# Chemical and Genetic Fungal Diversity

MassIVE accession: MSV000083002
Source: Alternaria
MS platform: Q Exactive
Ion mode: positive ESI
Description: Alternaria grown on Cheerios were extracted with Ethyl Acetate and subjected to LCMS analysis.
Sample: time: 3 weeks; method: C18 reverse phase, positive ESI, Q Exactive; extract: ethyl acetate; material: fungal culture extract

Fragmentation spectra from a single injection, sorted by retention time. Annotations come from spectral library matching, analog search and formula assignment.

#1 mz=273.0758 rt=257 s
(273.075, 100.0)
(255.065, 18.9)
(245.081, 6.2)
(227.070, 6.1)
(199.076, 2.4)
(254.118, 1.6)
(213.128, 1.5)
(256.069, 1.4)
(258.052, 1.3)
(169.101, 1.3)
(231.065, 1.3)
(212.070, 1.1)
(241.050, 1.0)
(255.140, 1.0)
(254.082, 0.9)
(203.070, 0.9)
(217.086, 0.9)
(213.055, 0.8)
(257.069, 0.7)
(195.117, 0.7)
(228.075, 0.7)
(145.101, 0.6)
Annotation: The ion is C15H13O5+. Estimated probability 1.00.
Fragment ions: 199.076 = C13H11O2+ | 203.070 = C12H11O3+ | 213.055 = C13H9O3+ | 217.086 = C13H13O3+ | 227.070 = C14H11O3+ | 231.065 = C13H11O4+ | 241.050 = C14H9O4+ | 245.081 = C14H13O4+ | 255.065 = C15H11O4+ | 273.075 = C15H13O5+ (precursor)

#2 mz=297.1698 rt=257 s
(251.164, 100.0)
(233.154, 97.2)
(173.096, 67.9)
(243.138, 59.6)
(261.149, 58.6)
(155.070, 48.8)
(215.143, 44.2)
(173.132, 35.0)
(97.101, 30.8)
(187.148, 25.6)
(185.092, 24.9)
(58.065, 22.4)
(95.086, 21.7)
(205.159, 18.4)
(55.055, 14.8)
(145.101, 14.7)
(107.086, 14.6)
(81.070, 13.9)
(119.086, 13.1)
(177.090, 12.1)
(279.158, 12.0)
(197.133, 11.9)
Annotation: The ion is C16H25O5+. Estimated probability 0.99.
Fragment ions: 55.055 = C4H7+ | 81.070 = C6H9+ | 95.086 = C7H11+ | 97.101 = C7H13+ | 107.086 = C8H11+ | 119.086 = C9H11+ | 145.101 = C11H13+ | 155.070 = C8H11O3+ | 173.132 = C13H17+ | 177.090 = C11H13O2+ | 187.148 = C14H19+ | 197.133 = C15H17+ | 205.159 = C14H21O+ | 215.143 = C15H19O+ | 233.154 = C15H21O2+ | 243.138 = C16H19O2+ | 251.164 = C15H23O3+ | 261.149 = C16H21O3+

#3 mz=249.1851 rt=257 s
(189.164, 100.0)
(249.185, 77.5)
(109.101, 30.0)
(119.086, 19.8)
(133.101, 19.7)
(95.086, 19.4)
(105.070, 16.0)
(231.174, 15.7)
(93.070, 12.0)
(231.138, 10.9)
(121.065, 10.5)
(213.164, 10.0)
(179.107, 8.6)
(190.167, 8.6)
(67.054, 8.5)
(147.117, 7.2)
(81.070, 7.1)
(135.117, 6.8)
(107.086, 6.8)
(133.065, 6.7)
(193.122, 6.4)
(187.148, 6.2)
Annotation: The ion is C16H25O2+. Estimated probability 1.00.
Fragment ions: 67.054 = C5H7+ | 81.070 = C6H9+ | 93.070 = C7H9+ | 95.086 = C7H11+ | 105.070 = C8H9+ | 107.086 = C8H11+ | 109.101 = C8H13+ | 119.086 = C9H11+ | 121.065 = C8H9O+ | 133.065 = C9H9O+ | 133.101 = C10H13+ | 135.117 = C10H15+ | 147.117 = C11H15+ | 179.107 = C11H15O2+ | 187.148 = C14H19+ | 189.164 = C14H21+ | 193.122 = C12H17O2+ | 213.164 = C16H21+ | 231.174 = C16H23O+ | 249.185 = C16H25O2+ (precursor)

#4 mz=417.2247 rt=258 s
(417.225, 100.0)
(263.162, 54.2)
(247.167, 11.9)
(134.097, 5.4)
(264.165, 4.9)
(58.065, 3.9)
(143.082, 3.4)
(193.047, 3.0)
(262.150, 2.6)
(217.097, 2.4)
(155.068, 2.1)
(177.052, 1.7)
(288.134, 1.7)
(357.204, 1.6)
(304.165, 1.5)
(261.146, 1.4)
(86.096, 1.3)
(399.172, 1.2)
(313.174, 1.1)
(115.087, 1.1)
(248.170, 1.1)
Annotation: Ion C22H34NaO6+, likely [M+Na]+ of C22H34O6; structure open. Class: Prenol lipids. Estimated probability 0.94.
Fragment ions: 193.047 = C8H10NaO4+ | 247.167 = C14H24NaO2+ | 263.162 = C14H24NaO3+ | 417.225 = C22H34NaO6+ (precursor)
Possible structures for C22H34O6 [M+Na]+ (probability): Guignardone W, COC1CC(O)C2=C(CC3C(C(C)=CCC(O)C(C)(C)O)CCC3(C)O2)C1=O, p=15% | something else, p=85%

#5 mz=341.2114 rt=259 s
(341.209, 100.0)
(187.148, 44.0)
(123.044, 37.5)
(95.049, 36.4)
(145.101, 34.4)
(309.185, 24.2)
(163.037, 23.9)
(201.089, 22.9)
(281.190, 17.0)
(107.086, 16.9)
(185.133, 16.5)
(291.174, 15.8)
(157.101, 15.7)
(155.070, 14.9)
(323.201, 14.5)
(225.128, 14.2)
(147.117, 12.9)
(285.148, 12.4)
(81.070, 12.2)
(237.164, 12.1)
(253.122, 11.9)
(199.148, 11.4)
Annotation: The ion is C22H29O3+. Estimated probability 1.00.
Fragment ions: 81.070 = C6H9+ | 95.049 = C6H7O+ | 107.086 = C8H11+ | 123.044 = C7H7O2+ | 145.101 = C11H13+ | 147.117 = C11H15+ | 155.070 = C8H11O3+ | 157.101 = C12H13+ | 185.133 = C14H17+ | 187.148 = C14H19+ | 199.148 = C15H19+ | 225.128 = C16H17O+ | 237.164 = C18H21+ | 253.122 = C17H17O2+ | 281.190 = C20H25O+ | 285.148 = C18H21O3+ | 291.174 = C21H23O+ | 309.185 = C21H25O2+ | 323.201 = C22H27O2+ | 341.209 = C22H29O3+ (precursor)

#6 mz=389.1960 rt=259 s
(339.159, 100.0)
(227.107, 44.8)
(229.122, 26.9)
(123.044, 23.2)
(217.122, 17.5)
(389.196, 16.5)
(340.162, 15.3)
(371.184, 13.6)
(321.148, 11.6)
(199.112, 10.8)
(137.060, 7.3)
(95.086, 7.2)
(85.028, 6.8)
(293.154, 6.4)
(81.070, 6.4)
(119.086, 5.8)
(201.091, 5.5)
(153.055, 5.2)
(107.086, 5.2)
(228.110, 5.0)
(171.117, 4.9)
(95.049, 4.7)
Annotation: The ion is C22H29O6+. Estimated probability 1.00.
Fragment ions: 81.070 = C6H9+ | 85.028 = C4H5O2+ | 95.049 = C6H7O+ | 95.086 = C7H11+ | 107.086 = C8H11+ | 119.086 = C9H11+ | 123.044 = C7H7O2+ | 137.060 = C8H9O2+ | 153.055 = C8H9O3+ | 171.117 = C13H15+ | 199.112 = C14H15O+ | 201.091 = C13H13O2+ | 217.122 = C14H17O2+ | 227.107 = C15H15O2+ | 229.122 = C15H17O2+ | 293.154 = C20H21O2+ | 321.148 = C21H21O3+ | 339.159 = C21H23O4+ | 389.196 = C22H29O6+ (precursor)

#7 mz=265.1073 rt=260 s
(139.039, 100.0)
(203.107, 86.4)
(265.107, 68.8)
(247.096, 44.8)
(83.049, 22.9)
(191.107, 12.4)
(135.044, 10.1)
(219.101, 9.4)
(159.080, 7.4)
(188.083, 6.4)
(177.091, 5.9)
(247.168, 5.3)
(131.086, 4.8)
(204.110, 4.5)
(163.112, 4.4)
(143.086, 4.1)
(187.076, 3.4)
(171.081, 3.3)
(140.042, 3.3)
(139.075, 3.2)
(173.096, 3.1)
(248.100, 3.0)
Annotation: The ion is C14H17O5+. Estimated probability 1.00.
Fragment ions: 83.049 = C5H7O+ | 131.086 = C10H11+ | 135.044 = C8H7O2+ | 139.039 = C7H7O3+ | 143.086 = C11H11+ | 159.080 = C11H11O+ | 163.112 = C11H15O+ | 177.091 = C11H13O2+ | 191.107 = C12H15O2+ | 203.107 = C13H15O2+ | 219.101 = C13H15O3+ | 247.096 = C14H15O4+ | 265.107 = C14H17O5+ (precursor)

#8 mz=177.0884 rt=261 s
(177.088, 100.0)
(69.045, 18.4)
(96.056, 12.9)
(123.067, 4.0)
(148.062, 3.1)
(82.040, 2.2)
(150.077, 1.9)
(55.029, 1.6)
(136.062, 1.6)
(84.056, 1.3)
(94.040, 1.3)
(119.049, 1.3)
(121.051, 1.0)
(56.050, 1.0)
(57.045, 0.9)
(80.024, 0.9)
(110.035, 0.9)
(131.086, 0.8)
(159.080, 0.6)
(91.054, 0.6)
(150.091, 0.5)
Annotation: The ion is C7H9N6+. Estimated probability 0.99.
Fragment ions: 55.029 = C2H3N2+ | 56.050 = C3H6N+ | 57.045 = C2H5N2+ | 69.045 = C3H5N2+ | 80.024 = C3H2N3+ | 82.040 = C3H4N3+ | 84.056 = C3H6N3+ | 94.040 = C4H4N3+ | 96.056 = C4H6N3+ | 121.051 = C5H5N4+ | 123.067 = C5H7N4+ | 136.062 = C5H6N5+ | 148.062 = C6H6N5+ | 150.077 = C6H8N5+ | 177.088 = C7H9N6+ (precursor)

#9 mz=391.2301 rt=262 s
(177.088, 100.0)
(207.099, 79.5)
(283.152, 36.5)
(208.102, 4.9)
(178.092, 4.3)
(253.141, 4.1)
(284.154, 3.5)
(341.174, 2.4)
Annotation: C15H30N6O6, seen as [M+H]+. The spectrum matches Hexa(methoxymethyl)melamine, COCN(COC)c1nc(N(COC)COC)nc(N(COC)COC)n1 (MSI level 2). Belongs to Organic nitrogen compounds > Organonitrogen compounds.
Fragment ions: 177.088 = C7H9N6+ | 207.099 = C8H11N6O+

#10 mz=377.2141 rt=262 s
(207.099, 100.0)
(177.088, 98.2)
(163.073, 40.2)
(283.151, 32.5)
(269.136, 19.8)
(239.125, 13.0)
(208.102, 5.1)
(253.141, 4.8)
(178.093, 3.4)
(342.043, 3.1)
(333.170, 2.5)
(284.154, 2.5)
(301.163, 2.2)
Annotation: C14H28N6O6, [M+H]+, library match (level 2). SMILES COCN(CO)c1nc(N(COC)COC)nc(N(COC)COC)n1.
Fragment ions: 163.073 = C6H7N6+ | 177.088 = C7H9N6+ | 207.099 = C8H11N6O+ | 283.151 = C11H19N6O3+ | 301.163 = C11H21N6O4+

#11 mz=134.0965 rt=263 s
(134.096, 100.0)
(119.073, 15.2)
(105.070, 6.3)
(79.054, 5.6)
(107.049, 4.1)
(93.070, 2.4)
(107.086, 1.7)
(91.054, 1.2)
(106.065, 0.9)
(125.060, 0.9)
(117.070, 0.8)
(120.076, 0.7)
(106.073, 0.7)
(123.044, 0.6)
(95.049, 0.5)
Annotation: The ion is C9H12N+. May be an in-source fragment. Estimated probability 1.00.
Fragment ions: 79.054 = C6H7+ | 91.054 = C7H7+ | 93.070 = C7H9+ | 105.070 = C8H9+ | 106.065 = C7H8N+ | 107.086 = C8H11+ | 117.070 = C9H9+ | 119.073 = C8H9N+• | 134.096 = C9H12N+ (precursor)

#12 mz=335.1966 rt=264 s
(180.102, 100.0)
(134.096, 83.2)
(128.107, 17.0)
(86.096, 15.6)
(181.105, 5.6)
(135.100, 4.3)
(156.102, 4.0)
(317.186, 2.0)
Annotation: Ion C18H27N2O4+, likely [M+H]+ of C18H26N2O4; structure open. Estimated probability 1.00.
Fragment ions: 86.096 = C5H12N+ | 128.107 = C7H14NO+ | 134.096 = C9H12N+ | 156.102 = C8H14NO2+ | 180.102 = C10H14NO2+
Possible structures for C18H26N2O4 [M+H]+ (probability): Simplicilliumtide H, CCC(C)C(NC(C)=O)C(=O)N(C)C(Cc1ccccc1)C(=O)O, p=24% | CC(=O)NC(CC(C)C)C(=O)N(C)C(Cc1ccccc1)C(=O)O (in silico), p=6% | something else, p=70%

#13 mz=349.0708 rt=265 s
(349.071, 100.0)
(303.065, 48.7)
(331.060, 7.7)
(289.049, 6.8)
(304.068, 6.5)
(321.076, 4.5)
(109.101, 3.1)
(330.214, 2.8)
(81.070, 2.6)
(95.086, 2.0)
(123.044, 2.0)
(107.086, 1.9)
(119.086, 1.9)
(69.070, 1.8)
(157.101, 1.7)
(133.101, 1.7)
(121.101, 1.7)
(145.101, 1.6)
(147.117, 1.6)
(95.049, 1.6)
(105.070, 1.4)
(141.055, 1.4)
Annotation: The ion is C20H13O6+. Estimated probability 1.00.
Fragment ions: 303.065 = C19H11O4+ | 321.076 = C19H13O5+ | 331.060 = C20H11O5+ | 349.071 = C20H13O6+ (precursor)

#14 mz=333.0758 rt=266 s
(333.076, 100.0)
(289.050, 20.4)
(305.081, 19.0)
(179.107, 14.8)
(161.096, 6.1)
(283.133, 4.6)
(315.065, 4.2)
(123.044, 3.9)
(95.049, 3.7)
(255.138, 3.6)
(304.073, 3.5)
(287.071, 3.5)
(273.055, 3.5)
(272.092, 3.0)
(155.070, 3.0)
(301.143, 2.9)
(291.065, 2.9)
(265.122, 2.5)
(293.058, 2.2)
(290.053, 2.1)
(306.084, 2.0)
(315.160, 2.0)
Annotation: The ion is C20H13O5+. Estimated probability 0.90.
Fragment ions: 287.071 = C19H11O3+ | 291.065 = C18H11O4+ | 304.073 = C19H12O4+• | 305.081 = C19H13O4+ | 315.065 = C20H11O4+ | 333.076 = C20H13O5+ (precursor)
Possible structures for C20H12O5 [M+H]+ (probability): 1,4,9-trihydroxy-1,2-dihydroperylene-3,10-dione, O=c1ccc2c3c(c4ccc(O)c5c(=O)ccc2c45)C(O)CC(O)=c13, p=9% | Truncatone C, O=C1CCC(O)=c2c1c1c3ccc(O)c4c(O)ccc(c-1cc2=O)c34, p=6% | Halenaquinone, CC12CCC(=O)c3coc(c31)C(=O)c1cc3c(cc12)C(=O)C=CC3=O, p=5% | something else, p=80%

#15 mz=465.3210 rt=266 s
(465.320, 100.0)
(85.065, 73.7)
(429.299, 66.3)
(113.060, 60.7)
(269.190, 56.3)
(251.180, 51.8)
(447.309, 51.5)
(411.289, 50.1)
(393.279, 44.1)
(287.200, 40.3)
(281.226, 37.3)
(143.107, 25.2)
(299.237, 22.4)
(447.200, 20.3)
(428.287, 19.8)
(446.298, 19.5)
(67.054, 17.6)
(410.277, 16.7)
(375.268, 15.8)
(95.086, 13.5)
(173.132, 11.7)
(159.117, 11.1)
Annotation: The ion is C27H45O6+. Estimated probability 0.99.
Fragment ions: 67.054 = C5H7+ | 85.065 = C5H9O+ | 95.086 = C7H11+ | 113.060 = C6H9O2+ | 143.107 = C8H15O2+ | 159.117 = C12H15+ | 173.132 = C13H17+ | 251.180 = C19H23+ | 287.200 = C19H27O2+ | 299.237 = C21H31O+ | 375.268 = C27H35O+ | 393.279 = C27H37O2+ | 411.289 = C27H39O3+ | 429.299 = C27H41O4+ | 447.309 = C27H43O5+ | 465.320 = C27H45O6+ (precursor)

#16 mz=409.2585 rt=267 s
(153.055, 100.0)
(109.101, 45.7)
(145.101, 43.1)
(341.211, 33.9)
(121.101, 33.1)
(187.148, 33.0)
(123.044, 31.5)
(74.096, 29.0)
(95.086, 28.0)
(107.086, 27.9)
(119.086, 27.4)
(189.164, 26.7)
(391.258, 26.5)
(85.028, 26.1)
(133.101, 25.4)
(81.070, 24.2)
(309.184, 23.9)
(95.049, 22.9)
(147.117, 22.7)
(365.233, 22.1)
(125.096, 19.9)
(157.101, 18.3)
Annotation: Ion C23H37O6+, likely [M+H]+ of C23H36O6; structure open. Class: Prenol lipids. Estimated probability 0.94.
Fragment ions: 81.070 = C6H9+ | 85.028 = C4H5O2+ | 95.049 = C6H7O+ | 95.086 = C7H11+ | 107.086 = C8H11+ | 109.101 = C8H13+ | 119.086 = C9H11+ | 123.044 = C7H7O2+ | 125.096 = C8H13O+ | 133.101 = C10H13+ | 145.101 = C11H13+ | 147.117 = C11H15+ | 153.055 = C8H9O3+ | 157.101 = C12H13+ | 187.148 = C14H19+ | 189.164 = C14H21+ | 341.211 = C22H29O3+ | 365.233 = C21H33O5+

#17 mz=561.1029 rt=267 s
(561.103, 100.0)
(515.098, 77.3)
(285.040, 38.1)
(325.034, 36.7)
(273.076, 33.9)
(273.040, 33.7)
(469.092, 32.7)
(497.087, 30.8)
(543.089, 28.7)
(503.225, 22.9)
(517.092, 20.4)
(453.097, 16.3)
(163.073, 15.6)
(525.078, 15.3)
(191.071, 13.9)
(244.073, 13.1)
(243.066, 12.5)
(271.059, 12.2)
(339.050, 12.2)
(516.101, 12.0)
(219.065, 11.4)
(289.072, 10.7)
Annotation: Ion C29H21O12+, likely [M+H]+ of C29H20O12; structure open. Estimated probability 0.96.
Fragment ions: 191.071 = C11H11O3+ | 219.065 = C12H11O4+ | 243.066 = C14H11O4+ | 244.073 = C14H12O4+• | 273.040 = C14H9O6+ | 273.076 = C15H13O5+ | 285.040 = C15H9O6+ | 289.072 = C15H13O6+ | 325.034 = C17H9O7+ | 339.050 = C18H11O7+ | 453.097 = C27H17O7+ | 469.092 = C27H17O8+ | 497.087 = C28H17O9+ | 515.098 = C28H19O10+ | 561.103 = C29H21O12+ (precursor)
Possible structures for C29H20O12 [M+H]+ (probability): Alternarlactone B, COc1cc(O)c2c(c1)C1=CC(=O)C3(O)Oc4c(O)cc5oc(=O)c6c(O)cc(OC)cc6c5c4C3C1(C)OC2=O, p=11% | Verrulactone E, COc1cc(O)c2c(c1)C1=CC(=O)C3(O)c4c(OC)cc(O)c5c(=O)oc6cc(O)c(O)c(c6c45)C3C1(C)OC2=O, p=5% | something else, p=84%

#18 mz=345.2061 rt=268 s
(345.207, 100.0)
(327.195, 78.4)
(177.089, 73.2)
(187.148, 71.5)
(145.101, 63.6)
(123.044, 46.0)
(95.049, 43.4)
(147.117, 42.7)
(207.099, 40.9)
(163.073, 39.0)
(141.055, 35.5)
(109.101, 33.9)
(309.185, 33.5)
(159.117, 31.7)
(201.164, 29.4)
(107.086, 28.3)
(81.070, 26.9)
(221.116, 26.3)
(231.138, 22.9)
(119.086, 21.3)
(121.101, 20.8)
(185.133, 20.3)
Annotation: The ion is C21H29O4+. Estimated probability 1.00.
Fragment ions: 81.070 = C6H9+ | 95.049 = C6H7O+ | 107.086 = C8H11+ | 109.101 = C8H13+ | 119.086 = C9H11+ | 123.044 = C7H7O2+ | 141.055 = C7H9O3+ | 145.101 = C11H13+ | 147.117 = C11H15+ | 159.117 = C12H15+ | 185.133 = C14H17+ | 187.148 = C14H19+ | 201.164 = C15H21+ | 231.138 = C15H19O2+ | 309.185 = C21H25O2+ | 327.195 = C21H27O3+ | 345.207 = C21H29O4+ (precursor)

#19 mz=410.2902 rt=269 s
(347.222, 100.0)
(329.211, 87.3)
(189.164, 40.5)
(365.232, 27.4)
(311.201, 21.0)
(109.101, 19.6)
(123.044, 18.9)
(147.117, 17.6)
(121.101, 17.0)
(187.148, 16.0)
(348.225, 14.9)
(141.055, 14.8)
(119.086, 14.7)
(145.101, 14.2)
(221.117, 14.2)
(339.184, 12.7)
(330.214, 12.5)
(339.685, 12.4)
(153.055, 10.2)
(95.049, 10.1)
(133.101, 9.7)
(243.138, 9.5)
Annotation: Ion C23H40NO5+, likely [M+NH4]+ of C23H36O5; structure open. Estimated probability 0.96.
Fragment ions: 95.049 = C6H7O+ | 109.101 = C8H13+ | 119.086 = C9H11+ | 123.044 = C7H7O2+ | 133.101 = C10H13+ | 141.055 = C7H9O3+ | 145.101 = C11H13+ | 147.117 = C11H15+ | 153.055 = C8H9O3+ | 187.148 = C14H19+ | 189.164 = C14H21+ | 221.117 = C13H17O3+ | 311.201 = C21H27O2+ | 329.211 = C21H29O3+ | 347.222 = C21H31O4+ | 365.232 = C21H33O5+

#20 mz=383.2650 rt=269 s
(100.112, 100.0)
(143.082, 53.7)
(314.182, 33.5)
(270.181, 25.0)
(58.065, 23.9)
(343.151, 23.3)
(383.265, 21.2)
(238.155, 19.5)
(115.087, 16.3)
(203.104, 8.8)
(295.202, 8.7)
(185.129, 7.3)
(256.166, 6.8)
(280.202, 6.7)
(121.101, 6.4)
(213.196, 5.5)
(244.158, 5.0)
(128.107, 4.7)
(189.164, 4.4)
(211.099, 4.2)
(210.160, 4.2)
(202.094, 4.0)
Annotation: Ion C19H35N4O4+, likely [M+H]+ of C19H34N4O4; structure open. Class: Carboxylic acids and derivatives. Estimated probability 0.99.
Fragment ions: 58.065 = C3H8N+ | 100.112 = C6H14N+ | 115.087 = C5H11N2O+ | 128.107 = C7H14NO+ | 143.082 = C6H11N2O2+ | 185.129 = C9H17N2O2+ | 189.164 = C14H21+ | 210.160 = C11H20N3O+ | 213.196 = C12H25N2O+ | 238.155 = C12H20N3O2+ | 256.166 = C12H22N3O3+ | 270.181 = C13H24N3O3+ | 280.202 = C15H26N3O2+ | 295.202 = C16H27N2O3+ | 383.265 = C19H35N4O4+ (precursor)
